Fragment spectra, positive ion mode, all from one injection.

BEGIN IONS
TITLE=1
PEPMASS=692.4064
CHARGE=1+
69.0338 12 C4H5O+
73.0285 5 C3H5O2+
83.0493 6 C5H7O+
87.0441 34 C4H7O2+
89.0597 100 C4H9O2+
99.0440 28 C5H7O2+
107.0701 4 C4H11O3+
111.0440 14 C6H7O2+
125.0595 5 C7H9O2+
131.0703 5 C6H11O3+
133.0858 60 C6H13O3+
155.0702 18 C8H11O3+
173.0811 5 C8H13O4+
177.1120 14 C8H17O4+
199.0965 4 C10H15O4+
END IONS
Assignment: Likely formula C30H58O16 ([M+NH4]+, ion C30H62NO16+). It comes off at 187 s.

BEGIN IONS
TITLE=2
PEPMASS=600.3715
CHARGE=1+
70.0653 4 C4H8N+
72.0810 27 C4H10N+
86.0964 74 C5H12N+
143.1178 84 C7H15N2O+
171.1128 100 C8H15N2O2+
197.1290 12 C10H17N2O2+
203.1396 5 C9H19N2O3+
205.0455 4 C6H9N2O6+
211.1811 14 C12H23N2O+
228.1349 23 C10H18N3O3+
239.1741 5
242.1498 68 C11H20N3O3+
270.1804 6 C13H24N3O3+
271.1772 5 C12H23N4O3+
296.1959 5 C15H26N3O3+
299.1705 13
313.2219 23
341.2192 18 C16H29N4O4+
359.2308 4
384.2623 4
398.2372 11
412.2541 13 C19H34N5O5+ loss of C8H16N2O3
483.3277 12 C23H43N6O5+ loss of C4H7NO3
511.3293 5
END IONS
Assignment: Likely formula C27H49N7O8 ([M+H]+, ion C27H50N7O8+). It comes off at 185 s.

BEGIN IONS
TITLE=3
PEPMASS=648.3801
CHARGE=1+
69.0338 12 C4H5O+
73.0286 6 C3H5O2+
83.0492 8 C5H7O+
87.0441 33 C4H7O2+
89.0597 100 C4H9O2+
99.0440 31 C5H7O2+
111.0440 17 C6H7O2+
125.0598 8 C7H9O2+
131.0704 6 C6H11O3+
133.0858 56 C6H13O3+
137.0596 4 C8H9O2+
155.0702 20 C8H11O3+
173.0809 9 C8H13O4+
177.1122 13 C8H17O4+
199.0968 4 C10H15O4+
447.3476 4
END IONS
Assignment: Likely formula C28H54O15 ([M+NH4]+, ion C28H58NO15+). It comes off at 182 s.
Structure candidates for C28H54O15 [M+NH4]+, most likely first: OCCOCCOCCOCCOCCOCCOC1COC2C(OCCOCCOCCOCCOCCO)COC12 (in silico) (0.14) | none of these (0.86)

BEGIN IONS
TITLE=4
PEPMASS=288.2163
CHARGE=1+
55.0546 5 C4H7+
81.0340 6 C5H5O+
82.0653 10
83.0493 5 C5H7O+
107.0858 8 C8H11+ loss of C7H19NO4
109.0649 6 C7H9O+ loss of C8H21NO3
119.0858 5 C9H11+ loss of C6H19NO4
126.0912 9
127.0755 5 C7H11O2+ loss of C8H19NO2
128.0706 40
133.1010 7 C10H13+ loss of C5H17NO4
149.0965 6 C10H13O+ loss of C5H17NO3
165.1279 7
174.0761 38 C7H12NO4+ loss of C8H18
189.1277 8 C13H17O+ loss of C2H13NO3
207.1380 72 C13H19O2+ loss of C2H11NO2
225.1485 100 C13H21O3+ loss of C2H9NO
226.1507 6
236.1219 6
237.9097 7
242.1758 8 C13H24NO3+ loss of C2H6O
261.1516 5
END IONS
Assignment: Composition C15H30NO4+; not identified further. It comes off at 189 s.

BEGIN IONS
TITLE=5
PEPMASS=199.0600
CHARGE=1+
55.9349 8
74.0967 9
88.9684 9
95.0491 25 C6H7O+ loss of C3H4O4
106.9918 7
114.9716 7
123.0440 17 C7H7O2+ loss of C2H4O3
125.0025 17
125.9607 6
128.9508 40
135.9452 15
140.0468 100 C7H8O3+•
146.9614 38
153.9557 11
155.0703 20 C8H11O3+ loss of CO2
158.0032 9
158.9613 15
176.0133 6
176.9701 6
181.0492 5 C9H9O4+ loss of H2O
END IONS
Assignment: Likely formula C9H10O5 ([M+H]+, ion C9H11O5+). Class: Benzene and substituted derivatives. It comes off at 182 s.
Structure candidates for C9H10O5 [M+H]+, most likely first: Syringic acid, COc1cc(C(=O)O)cc(OC)c1O (0.30) | 3-Hydroxy-4,5-dimethoxybenzoic acid, COc1cc(C(=O)O)cc(O)c1OC (0.19) | none of these (0.51)

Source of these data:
Organism or sample type: Homo sapiens
Instrument: Q Exactive
Run details: material: feces; dose: 50 mg feces; method: C18 RP-UHPLC Q Exactive positive; dilution factor: DF10
Study: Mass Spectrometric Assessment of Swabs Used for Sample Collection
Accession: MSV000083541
